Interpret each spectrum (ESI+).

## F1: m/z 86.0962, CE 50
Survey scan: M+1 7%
41.0385(21) (C3H5+ loss of C2H7N)
42.0337(3) (C2H4N+ loss of C3H8)
43.0542(21) (C3H7+ loss of C2H5N)
44.0494(71) (C2H6N+ loss of C3H6)
54.0440(1)
56.0493(1)
57.0572(5)
58.0649(2)
68.0494(4)
69.0334(2)
69.0698(24) (C5H9+ loss of NH3)
86.0963(100) (precursor)
Assignment: The ion is C5H12N+. It comes off at 9.4 min.

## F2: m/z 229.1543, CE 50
55.0541(8) (C4H7+)
56.0493(5) (C3H6N+)
70.0650(95) (C4H8N+)
72.0807(100) (C4H10N+)
84.0442(96) (C4H6NO+)
84.0805(1)
86.0963(2)
116.0701(1)
118.0861(22) (C5H12NO2+)
137.1071(7) (C8H13N2+ loss of C3H8O3)
138.0909(5) (C8H12NO+ loss of C3H9NO2)
155.1177(2)
183.1127(28) (C9H15N2O2+ loss of C2H6O)
229.1533(2) (precursor)
Assignment: The ion is C11H21N2O3+. Class: Carboxylic acids and derivatives. Possibly formed in the source. It comes off at 9.4 min.

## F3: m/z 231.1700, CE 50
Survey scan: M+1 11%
51.9397(2)
55.0542(15) (C4H7+)
69.0699(9) (C5H9+)
70.0651(9) (C4H8N+)
71.0684(8)
72.0806(100) (C4H10N+)
84.0443(5) (C4H6NO+)
86.0963(85) (C5H12N+)
Assignment: C11H23N2O3+; most likely C11H22N2O3 as [M+H]+. No structure assigned. Class: Carboxylic acids and derivatives. It comes off at 9.4 min.

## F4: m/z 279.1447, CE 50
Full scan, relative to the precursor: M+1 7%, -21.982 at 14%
56.0494(21) (C3H6N+)
61.0105(15)
70.0649(24) (C4H8N+)
84.0446(7) (C4H6NO+)
86.0963(4)
95.0602(26) (C5H7N2+)
96.0806(100) (C6H10N+)
104.0528(14)
110.0715(9) (C5H8N3+)
120.0809(8) (C8H10N+)
124.0756(49) (C7H10NO+)
138.1025(20) (C7H12N3+)
142.0870(4)
279.1456(7) (precursor)
Assignment: Ion formula probably C13H19N4O3+. It comes off at 9.4 min.
Possible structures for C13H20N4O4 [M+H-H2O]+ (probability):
- 0.22 O=C(O)C(Cc1cnc[nH]1)NCCN1CCCC1C(=O)O
- 0.78 other

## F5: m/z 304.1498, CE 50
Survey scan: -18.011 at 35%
58.0650(41) (C3H8N+)
64.9118(5)
86.0966(21) (C5H12N+)
91.0541(100) (C7H7+)
110.0711(5) (C5H8N3+)
147.9357(5)
201.1243(5)
212.2368(24)
Assignment: C12H22N3O6+; most likely C12H21N3O6 as [M+H]+. No structure assigned. It comes off at 9.4 min.

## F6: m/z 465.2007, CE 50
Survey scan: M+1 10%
56.0494(22) (C3H6N+)
70.0287(11) (C3H4NO+)
71.9771(8)
72.0805(68) (C4H10N+)
74.0601(36) (C3H8NO+)
86.0964(35) (C5H12N+)
101.0710(19) (C4H9N2O+)
128.1069(12) (C7H14NO+)
150.0584(13) (C5H12NO2S+)
153.9816(9)
171.0768(11) (C7H11N2O3+)
173.1283(100) (C8H17N2O2+)
265.0855(11) (C9H17N2O5S+)
372.3320(10)
Assignment: C18H33N4O8S+; most likely C18H32N4O8S as [M+H]+. No structure assigned. Class: Carboxylic acids and derivatives. It comes off at 9.4 min.
Possible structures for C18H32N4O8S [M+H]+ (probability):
- 0.06 CSCCC(NC(=O)C(CC(=O)O)NC(=O)C(NC(=O)C(N)C(C)O)C(C)C)C(=O)O (in silico)
- 0.05 CSCCC(NC(=O)CC(NC(=O)C(NC(=O)C(N)C(C)O)C(C)C)C(=O)O)C(=O)O (in silico)
- 0.89 other

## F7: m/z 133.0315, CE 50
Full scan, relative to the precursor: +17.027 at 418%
41.0384(5) (C3H5+ loss of C2H4O2S)
44.9793(32) (CHS+ loss of C4H8O2)
46.9950(6) (CH3S+ loss of C4H6O2)
57.0334(16) (C3H5O+ loss of C2H4OS)
58.9951(11) (C2H3S+ loss of C3H6O2)
61.0105(99) (C2H5S+ loss of C3H4O2)
85.0284(11) (C4H5O2+ loss of CH4S)
87.0261(100) (C4H7S+ loss of CH2O2)
87.0995(21)
104.8935(4)
125.9946(4)
133.0316(31) (precursor)
Assignment: The ion is C5H9O2S+. It comes off at 9.4 min.

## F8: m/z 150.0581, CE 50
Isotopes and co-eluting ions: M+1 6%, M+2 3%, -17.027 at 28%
56.0494(100) (C3H6N+ loss of C2H6O2S)
61.0106(83) (C2H5S+ loss of C3H7NO2)
72.9710(5)
74.0236(8) (C2H4NO2+ loss of C3H8S)
74.0600(6) (C3H8NO+ loss of C2H4OS)
87.0264(9) (C4H7S+ loss of CH5NO2)
102.0552(11) (C4H8NO2+ loss of CH4S)
103.0261(5)
104.0525(39) (C4H10NS+ loss of CH2O2)
133.0319(21) (C5H9O2S+ loss of NH3)
141.9923(5)
Assignment: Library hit: Methionine; C5H11NO2S; [M+H]+; CSCCC(N)C(=O)O. Compound class: Organic acids and derivatives > Carboxylic acids and derivatives. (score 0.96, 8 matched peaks). It comes off at 9.4 min.

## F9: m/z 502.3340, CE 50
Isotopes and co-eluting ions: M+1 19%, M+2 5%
70.0650(83) (C4H8N+)
74.0600(22) (C3H8NO+)
86.0963(100) (C5H12N+)
112.0866(14) (C5H10N3+)
115.0867(21) (C5H11N2O+)
158.0930(10) (C6H12N3O2+)
175.1188(19) (C6H15N4O2+)
215.1377(9)
226.9426(8)
241.1277(17) (C8H15N7O2+•)
271.1770(12) (C12H23N4O3+)
314.7657(11)
389.2511(63) (C16H33N6O5+)
502.3358(20) (precursor)
Assignment: C22H44N7O6+; most likely C22H43N7O6 as [M+H]+. No structure assigned. It comes off at 9.4 min.

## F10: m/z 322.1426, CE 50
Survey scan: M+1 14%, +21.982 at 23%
56.0495(38) (C3H6N+)
61.0316(14)
70.0656(12) (C4H8N+)
72.0806(98) (C4H10N+)
74.0236(100) (C2H4NO2+)
75.0263(28)
79.9081(16)
84.0810(12) (C5H10N+)
120.0799(16) (C8H10N+)
129.1025(59) (C6H13N2O+)
149.0268(21) (C5H9O3S+)
166.0533(53) (C5H12NO3S+)
186.2267(13)
187.1069(15) (C8H15N2O3+)
Assignment: C12H24N3O5S+; most likely C12H23N3O5S as [M+H]+. No structure assigned. Class: Polypeptides. It comes off at 9.4 min.
Possible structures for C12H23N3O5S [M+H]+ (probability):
- 0.11 CC(C)C(NC(=O)CN)C(=O)NC(CCS(C)=O)C(=O)O (in silico)
- 0.03 CC(C)C(N)C(=O)NCC(=O)NC(CCS(C)=O)C(=O)O (in silico)
- 0.86 other

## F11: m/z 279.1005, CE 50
56.0493(16) (C3H6N+)
61.0105(14) (C2H5S+)
70.0651(25) (C4H8N+)
84.0445(7) (C4H6NO+)
86.0966(5) (C5H12N+)
95.0604(26) (C5H7N2+)
96.0445(6) (C5H6NO+)
96.0807(100) (C6H10N+)
104.0529(9) (C4H10NS+)
110.0714(8)
120.0809(9) (C8H10N+)
124.0755(58) (C7H10NO+)
138.1022(23)
142.0854(5) (C7H12NO2+)
Assignment: C10H19N2O5S+; most likely C10H18N2O5S as [M+H]+. No structure assigned. Class: Carboxylic acids and derivatives. It comes off at 9.4 min.
Possible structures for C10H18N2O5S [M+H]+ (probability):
- 0.11 Met-Glu, CSCCC(N)C(=O)NC(CCC(=O)O)C(=O)O
- 0.05 gamma-Glutamylmethionine, CSCCC(NC(=O)CCC(N)C(=O)O)C(=O)O
- 0.84 other

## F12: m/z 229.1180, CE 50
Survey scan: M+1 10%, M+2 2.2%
70.0650(100) (C4H8N+)
71.0490(10) (C4H7O+)
71.0683(14)
72.0807(29) (C4H10N+)
73.0839(16)
84.0443(24) (C4H6NO+)
85.0475(17)
90.0550(10) (C3H8NO2+)
113.0711(8) (C5H9N2O+)
115.0863(10) (C5H11N2O+)
139.0864(5) (C7H11N2O+ loss of C3H6O3)
141.0656(6) (C6H9N2O2+ loss of C4H8O2)
159.0757(10) (C6H11N2O3+ loss of C4H6O)
184.1070(24)
Assignment: The ion is C10H17N2O4+. Class: Carboxylic acids and derivatives. It comes off at 9.4 min.

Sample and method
Sample origin: Escherichia coli
Acquired on: Thermo Orbitrap Exploris 240
Material: culture supernatant
Dose: 4x MIC
Time: 0 h
Strain: clinical isolate
Project: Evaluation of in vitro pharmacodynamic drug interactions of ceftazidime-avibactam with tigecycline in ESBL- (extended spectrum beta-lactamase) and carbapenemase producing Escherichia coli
